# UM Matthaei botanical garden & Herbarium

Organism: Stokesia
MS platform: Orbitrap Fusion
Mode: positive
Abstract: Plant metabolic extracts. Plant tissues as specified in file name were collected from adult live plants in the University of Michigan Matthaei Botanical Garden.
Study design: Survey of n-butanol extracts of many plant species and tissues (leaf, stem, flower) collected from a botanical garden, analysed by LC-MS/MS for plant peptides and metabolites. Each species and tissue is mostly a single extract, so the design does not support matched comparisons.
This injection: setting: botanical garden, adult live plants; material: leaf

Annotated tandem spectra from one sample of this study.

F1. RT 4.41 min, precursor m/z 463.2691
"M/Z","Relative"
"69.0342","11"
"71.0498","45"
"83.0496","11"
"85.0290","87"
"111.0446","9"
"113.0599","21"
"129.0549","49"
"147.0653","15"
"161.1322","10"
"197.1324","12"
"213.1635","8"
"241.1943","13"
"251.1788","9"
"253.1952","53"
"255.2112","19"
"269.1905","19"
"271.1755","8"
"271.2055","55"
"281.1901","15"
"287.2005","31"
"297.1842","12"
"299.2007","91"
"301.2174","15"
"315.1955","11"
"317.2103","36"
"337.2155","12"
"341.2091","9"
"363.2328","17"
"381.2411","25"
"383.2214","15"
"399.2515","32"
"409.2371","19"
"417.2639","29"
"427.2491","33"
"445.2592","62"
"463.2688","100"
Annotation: Ion formula C26H39O7+; adduct and structure open.
Peak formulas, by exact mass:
463.2688 precursor
445.2592 C26H37O6+ (H2O lost)
427.2491 C26H35O5+ (2 H2O lost)
417.2639 C25H37O5+ (CH2O2 lost)
409.2371 C26H33O4+ (3 H2O lost)
399.2515 C25H35O4+ (CH2O2 + H2O lost)
383.2214 C24H31O4+ (C2H8O3 lost)
381.2411 C25H33O3+ (CH6O4 lost)
363.2328 C25H31O2+
337.2155 C23H29O2+
317.2103 C20H29O3+
315.1955 C20H27O3+
301.2174 C20H29O2+
299.2007 C20H27O2+
297.1842 C20H25O2+
287.2005 C19H27O2+
281.1901 C20H25O+
271.2055 C19H27O+
269.1905 C19H25O+
255.2112 C19H27+
253.1952 C19H25+
251.1788 C19H23+
241.1943 C18H25+
213.1635 C16H21+
197.1324 C15H17+
161.1322 C12H17+
147.0653 C6H11O4+
129.0549 C6H9O3+
113.0599 C6H9O2+
111.0446 C6H7O2+
85.0290 C4H5O2+
83.0496 C5H7O+
71.0498 C4H7O+
69.0342 C4H5O+

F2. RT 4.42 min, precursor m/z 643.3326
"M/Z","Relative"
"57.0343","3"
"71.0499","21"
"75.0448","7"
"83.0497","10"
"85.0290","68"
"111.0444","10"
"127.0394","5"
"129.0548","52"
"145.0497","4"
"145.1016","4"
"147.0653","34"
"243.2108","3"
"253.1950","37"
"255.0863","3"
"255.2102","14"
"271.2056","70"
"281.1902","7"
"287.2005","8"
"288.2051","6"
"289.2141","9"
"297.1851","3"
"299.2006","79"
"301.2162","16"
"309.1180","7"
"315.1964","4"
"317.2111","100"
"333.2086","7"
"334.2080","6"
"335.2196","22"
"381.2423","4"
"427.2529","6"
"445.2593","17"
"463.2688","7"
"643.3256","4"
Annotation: Ion C32H51O13+, likely [M+H]+ of C32H50O13; structure open. Likely class: Prenol lipids.
Peak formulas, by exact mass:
643.3256 precursor
463.2688 C26H39O7+
445.2593 C26H37O6+
427.2529 C19H39O10+
317.2111 C20H29O3+
309.1180 C12H21O9+
301.2162 C20H29O2+
299.2006 C20H27O2+
287.2005 C19H27O2+
281.1902 C20H25O+
271.2056 C19H27O+
255.2102 C19H27+
253.1950 C19H25+
147.0653 C6H11O4+
129.0548 C6H9O3+
127.0394 C6H7O3+
111.0444 C6H7O2+
85.0290 C4H5O2+
83.0497 C5H7O+
75.0448 C3H7O2+
71.0499 C4H7O+

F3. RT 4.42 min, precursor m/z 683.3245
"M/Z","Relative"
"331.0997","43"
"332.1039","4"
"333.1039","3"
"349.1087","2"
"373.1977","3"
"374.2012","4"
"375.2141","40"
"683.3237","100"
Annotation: Ion C32H52NaO14+, likely [M+Na]+ of C32H52O14; structure open. Likely class: Prenol lipids.
Peak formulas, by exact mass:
683.3237 precursor
375.2141 C20H32NaO5+
373.1977 C20H30NaO5+
349.1087 C21H17O5+
331.0997 C12H20NaO9+

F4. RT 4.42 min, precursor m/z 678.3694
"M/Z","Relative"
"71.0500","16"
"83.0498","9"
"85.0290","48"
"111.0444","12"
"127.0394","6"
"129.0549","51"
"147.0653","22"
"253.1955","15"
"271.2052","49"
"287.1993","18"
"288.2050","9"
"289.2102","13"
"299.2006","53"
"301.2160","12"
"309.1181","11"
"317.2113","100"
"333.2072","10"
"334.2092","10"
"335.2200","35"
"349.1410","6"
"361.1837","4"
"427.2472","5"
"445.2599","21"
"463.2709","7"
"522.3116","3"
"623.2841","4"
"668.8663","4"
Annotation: Ion C32H56NO14+, likely [M+NH4]+ of C32H52O14; structure open. Likely class: Prenol lipids.
Peak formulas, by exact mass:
333.2072 C20H29O4+
317.2113 C20H29O3+
309.1181 C12H21O9+
301.2160 C20H29O2+
299.2006 C20H27O2+
271.2052 C19H27O+
253.1955 C19H25+
147.0653 C6H11O4+
129.0549 C6H9O3+
127.0394 C6H7O3+
111.0444 C6H7O2+
85.0290 C4H5O2+
83.0498 C5H7O+
71.0500 C4H7O+

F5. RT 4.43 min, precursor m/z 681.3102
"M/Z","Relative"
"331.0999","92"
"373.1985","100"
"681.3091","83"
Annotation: Ion C32H50NaO14+, likely [M+Na]+ of C32H50O14; structure open. Likely class: Prenol lipids.
Peak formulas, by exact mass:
681.3091 precursor
373.1985 C20H30NaO5+
331.0999 C12H20NaO9+

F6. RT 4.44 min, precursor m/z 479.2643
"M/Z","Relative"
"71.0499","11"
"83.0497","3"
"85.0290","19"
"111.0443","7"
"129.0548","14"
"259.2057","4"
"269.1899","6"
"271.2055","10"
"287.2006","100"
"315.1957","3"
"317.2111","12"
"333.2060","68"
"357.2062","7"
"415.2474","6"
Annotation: Ion formula C26H39O8+; adduct and structure open.
Peak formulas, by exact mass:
415.2474 C25H35O5+ (CH2O2 + H2O lost)
357.2062 C22H29O4+
333.2060 C20H29O4+
317.2111 C20H29O3+
287.2006 C19H27O2+
271.2055 C19H27O+
269.1899 C19H25O+
129.0548 C6H9O3+
111.0443 C6H7O2+
85.0290 C4H5O2+
71.0499 C4H7O+

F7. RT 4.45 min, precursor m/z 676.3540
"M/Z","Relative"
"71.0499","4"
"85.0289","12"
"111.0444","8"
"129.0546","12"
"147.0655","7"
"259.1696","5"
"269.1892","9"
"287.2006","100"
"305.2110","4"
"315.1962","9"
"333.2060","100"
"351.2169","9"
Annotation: Ion C32H54NO14+, likely [M+NH4]+ of C32H50O14; structure open. Likely class: Prenol lipids.
Peak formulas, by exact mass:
351.2169 C20H31O5+
333.2060 C20H29O4+
315.1962 C20H27O3+
287.2006 C19H27O2+
269.1892 C19H25O+
259.1696 C17H23O2+
147.0655 C6H11O4+
129.0546 C6H9O3+
111.0444 C6H7O2+
85.0289 C4H5O2+

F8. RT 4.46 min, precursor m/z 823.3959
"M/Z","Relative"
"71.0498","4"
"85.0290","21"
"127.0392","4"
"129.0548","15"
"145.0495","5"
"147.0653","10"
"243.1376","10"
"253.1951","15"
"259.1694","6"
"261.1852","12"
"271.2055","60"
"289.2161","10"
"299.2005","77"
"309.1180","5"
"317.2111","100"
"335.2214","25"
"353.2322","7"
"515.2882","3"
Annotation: Ion C38H63O19+, likely [M+H]+ of C38H62O19; structure open. Likely class: Prenol lipids.
Peak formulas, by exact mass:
353.2322 C20H33O5+
335.2214 C20H31O4+
317.2111 C20H29O3+
309.1180 C12H21O9+
299.2005 C20H27O2+
289.2161 C19H29O2+
271.2055 C19H27O+
261.1852 C17H25O2+
259.1694 C17H23O2+
253.1951 C19H25+
243.1376 C16H19O2+
147.0653 C6H11O4+
145.0495 C6H9O4+
129.0548 C6H9O3+
127.0392 C6H7O3+
85.0290 C4H5O2+
71.0498 C4H7O+

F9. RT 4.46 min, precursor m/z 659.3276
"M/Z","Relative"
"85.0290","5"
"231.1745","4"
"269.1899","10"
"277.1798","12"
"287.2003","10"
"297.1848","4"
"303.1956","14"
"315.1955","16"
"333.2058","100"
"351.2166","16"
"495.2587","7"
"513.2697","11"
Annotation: Ion C32H51O14+, likely [M+H]+ of C32H50O14; structure open. Likely class: Prenol lipids.
Peak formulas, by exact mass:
513.2697 C26H41O10+
495.2587 C26H39O9+
351.2166 C20H31O5+
333.2058 C20H29O4+
315.1955 C20H27O3+
303.1956 C19H27O3+
287.2003 C19H27O2+
277.1798 C17H25O3+
269.1899 C19H25O+
231.1745 C16H23O+
85.0290 C4H5O2+

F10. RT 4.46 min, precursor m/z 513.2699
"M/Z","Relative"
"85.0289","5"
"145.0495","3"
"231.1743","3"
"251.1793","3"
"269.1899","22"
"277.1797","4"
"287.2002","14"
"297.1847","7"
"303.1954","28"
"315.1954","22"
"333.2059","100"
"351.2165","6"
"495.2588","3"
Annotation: Ion formula C26H41O10+; adduct and structure open.
Peak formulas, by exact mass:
351.2165 C20H31O5+
333.2059 C20H29O4+
315.1954 C20H27O3+
303.1954 C19H27O3+
287.2002 C19H27O2+
269.1899 C19H25O+
85.0289 C4H5O2+

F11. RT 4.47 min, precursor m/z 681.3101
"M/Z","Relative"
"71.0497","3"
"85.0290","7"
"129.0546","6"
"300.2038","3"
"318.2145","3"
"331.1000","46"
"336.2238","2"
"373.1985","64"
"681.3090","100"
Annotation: Ion C32H50NaO14+, likely [M+Na]+ of C32H50O14; structure open. Likely class: Prenol lipids.
Peak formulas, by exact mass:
681.3090 precursor
373.1985 C20H30NaO5+
331.1000 C12H20NaO9+
129.0546 C6H9O3+
85.0290 C4H5O2+
71.0497 C4H7O+

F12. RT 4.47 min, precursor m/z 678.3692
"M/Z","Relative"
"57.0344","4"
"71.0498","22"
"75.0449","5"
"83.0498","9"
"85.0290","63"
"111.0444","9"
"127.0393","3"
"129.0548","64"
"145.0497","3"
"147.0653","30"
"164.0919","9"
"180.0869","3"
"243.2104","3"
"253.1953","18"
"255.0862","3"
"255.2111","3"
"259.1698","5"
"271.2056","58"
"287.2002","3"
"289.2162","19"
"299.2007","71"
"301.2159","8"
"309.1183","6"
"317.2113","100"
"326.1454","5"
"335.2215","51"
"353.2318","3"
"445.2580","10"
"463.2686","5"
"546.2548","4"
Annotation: Ion C32H56NO14+, likely [M+NH4]+ of C32H52O14; structure open. Likely class: Prenol lipids.
Peak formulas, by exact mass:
546.2548 C25H40NO12+
335.2215 C20H31O4+
326.1454 C12H24NO9+
317.2113 C20H29O3+
309.1183 C12H21O9+
301.2159 C20H29O2+
299.2007 C20H27O2+
289.2162 C19H29O2+
271.2056 C19H27O+
259.1698 C17H23O2+
253.1953 C19H25+
164.0919 C6H14NO4+
147.0653 C6H11O4+
129.0548 C6H9O3+
111.0444 C6H7O2+
85.0290 C4H5O2+
83.0498 C5H7O+
75.0449 C3H7O2+
71.0498 C4H7O+

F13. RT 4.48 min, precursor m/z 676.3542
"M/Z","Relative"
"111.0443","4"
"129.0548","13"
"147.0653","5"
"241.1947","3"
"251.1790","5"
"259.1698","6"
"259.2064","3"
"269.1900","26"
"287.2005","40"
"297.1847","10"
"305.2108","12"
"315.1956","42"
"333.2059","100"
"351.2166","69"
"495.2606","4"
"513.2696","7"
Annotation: Ion C32H54NO14+, likely [M+NH4]+ of C32H50O14; structure open. Likely class: Prenol lipids.
Peak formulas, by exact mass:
513.2696 C26H41O10+
495.2606 C26H39O9+
351.2166 C20H31O5+
333.2059 C20H29O4+
315.1956 C20H27O3+
305.2108 C19H29O3+
297.1847 C20H25O2+
287.2005 C19H27O2+
269.1900 C19H25O+
259.1698 C17H23O2+
251.1790 C19H23+
147.0653 C6H11O4+
129.0548 C6H9O3+
111.0443 C6H7O2+

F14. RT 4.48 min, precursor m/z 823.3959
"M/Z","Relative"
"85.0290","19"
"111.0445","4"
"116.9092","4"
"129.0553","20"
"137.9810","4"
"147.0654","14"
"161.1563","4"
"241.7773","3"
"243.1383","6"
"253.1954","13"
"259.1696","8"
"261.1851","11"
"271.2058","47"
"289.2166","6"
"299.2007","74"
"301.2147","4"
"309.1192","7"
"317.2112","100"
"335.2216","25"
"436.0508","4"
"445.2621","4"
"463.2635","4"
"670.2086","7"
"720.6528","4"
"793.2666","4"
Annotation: Ion C38H63O19+, likely [M+H]+ of C38H62O19; structure open. Likely class: Prenol lipids.
Peak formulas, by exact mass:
335.2216 C20H31O4+
317.2112 C20H29O3+
309.1192 C12H21O9+
299.2007 C20H27O2+
289.2166 C19H29O2+
271.2058 C19H27O+
261.1851 C17H25O2+
259.1696 C17H23O2+
253.1954 C19H25+
243.1383 C16H19O2+
147.0654 C6H11O4+
129.0553 C6H9O3+
85.0290 C4H5O2+

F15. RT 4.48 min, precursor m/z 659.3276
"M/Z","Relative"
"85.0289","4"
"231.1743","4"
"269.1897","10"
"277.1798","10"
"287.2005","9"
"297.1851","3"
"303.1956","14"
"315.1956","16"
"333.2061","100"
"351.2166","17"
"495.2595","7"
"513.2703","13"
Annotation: Ion C32H51O14+, likely [M+H]+ of C32H50O14; structure open. Likely class: Prenol lipids.
Peak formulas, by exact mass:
513.2703 C26H41O10+
495.2595 C26H39O9+
351.2166 C20H31O5+
333.2061 C20H29O4+
315.1956 C20H27O3+
303.1956 C19H27O3+
287.2005 C19H27O2+
277.1798 C17H25O3+
269.1897 C19H25O+
85.0289 C4H5O2+

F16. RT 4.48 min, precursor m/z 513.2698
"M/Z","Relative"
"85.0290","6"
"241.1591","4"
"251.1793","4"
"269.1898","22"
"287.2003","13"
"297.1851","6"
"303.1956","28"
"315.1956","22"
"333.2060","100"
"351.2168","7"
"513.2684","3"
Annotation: Ion formula C26H41O10+; adduct and structure open.
Peak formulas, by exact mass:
513.2684 precursor
351.2168 C20H31O5+
333.2060 C20H29O4+
315.1956 C20H27O3+
303.1956 C19H27O3+
287.2003 C19H27O2+
269.1898 C19H25O+
251.1793 C19H23+
85.0290 C4H5O2+

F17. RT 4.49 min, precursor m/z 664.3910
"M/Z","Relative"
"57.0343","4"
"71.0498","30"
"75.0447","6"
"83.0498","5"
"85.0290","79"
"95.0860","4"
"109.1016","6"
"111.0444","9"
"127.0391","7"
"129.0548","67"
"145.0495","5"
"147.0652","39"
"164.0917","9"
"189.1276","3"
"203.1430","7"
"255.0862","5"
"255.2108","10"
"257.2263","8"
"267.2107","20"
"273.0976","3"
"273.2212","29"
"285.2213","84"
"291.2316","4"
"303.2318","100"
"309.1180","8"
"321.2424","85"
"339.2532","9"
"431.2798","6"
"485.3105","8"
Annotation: Ion C32H58NO13+, likely [M+NH4]+ of C32H54O13; structure open. Likely class: Prenol lipids.
Peak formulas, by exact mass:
485.3105 C26H45O8+
339.2532 C20H35O4+
321.2424 C20H33O3+
309.1180 C12H21O9+
303.2318 C20H31O2+
285.2213 C20H29O+
273.2212 C19H29O+
267.2107 C20H27+
257.2263 C19H29+
255.2108 C19H27+
255.0862 C12H15O6+
203.1430 C14H19O+
164.0917 C6H14NO4+
147.0652 C6H11O4+
145.0495 C6H9O4+
129.0548 C6H9O3+
127.0391 C6H7O3+
111.0444 C6H7O2+
109.1016 C8H13+
85.0290 C4H5O2+
83.0498 C5H7O+
75.0447 C3H7O2+
71.0498 C4H7O+

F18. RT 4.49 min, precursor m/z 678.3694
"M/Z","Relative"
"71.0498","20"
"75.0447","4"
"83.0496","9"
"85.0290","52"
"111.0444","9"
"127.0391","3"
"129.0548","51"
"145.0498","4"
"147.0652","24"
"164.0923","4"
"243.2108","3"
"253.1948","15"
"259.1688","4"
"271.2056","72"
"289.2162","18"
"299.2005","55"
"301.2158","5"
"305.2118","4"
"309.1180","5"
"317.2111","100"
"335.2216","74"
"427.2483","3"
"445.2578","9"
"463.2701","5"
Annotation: Ion C32H56NO14+, likely [M+NH4]+ of C32H52O14; structure open. Likely class: Prenol lipids.
Peak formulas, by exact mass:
335.2216 C20H31O4+
317.2111 C20H29O3+
309.1180 C12H21O9+
301.2158 C20H29O2+
299.2005 C20H27O2+
289.2162 C19H29O2+
271.2056 C19H27O+
259.1688 C17H23O2+
253.1948 C19H25+
147.0652 C6H11O4+
129.0548 C6H9O3+
111.0444 C6H7O2+
85.0290 C4H5O2+
83.0496 C5H7O+
71.0498 C4H7O+
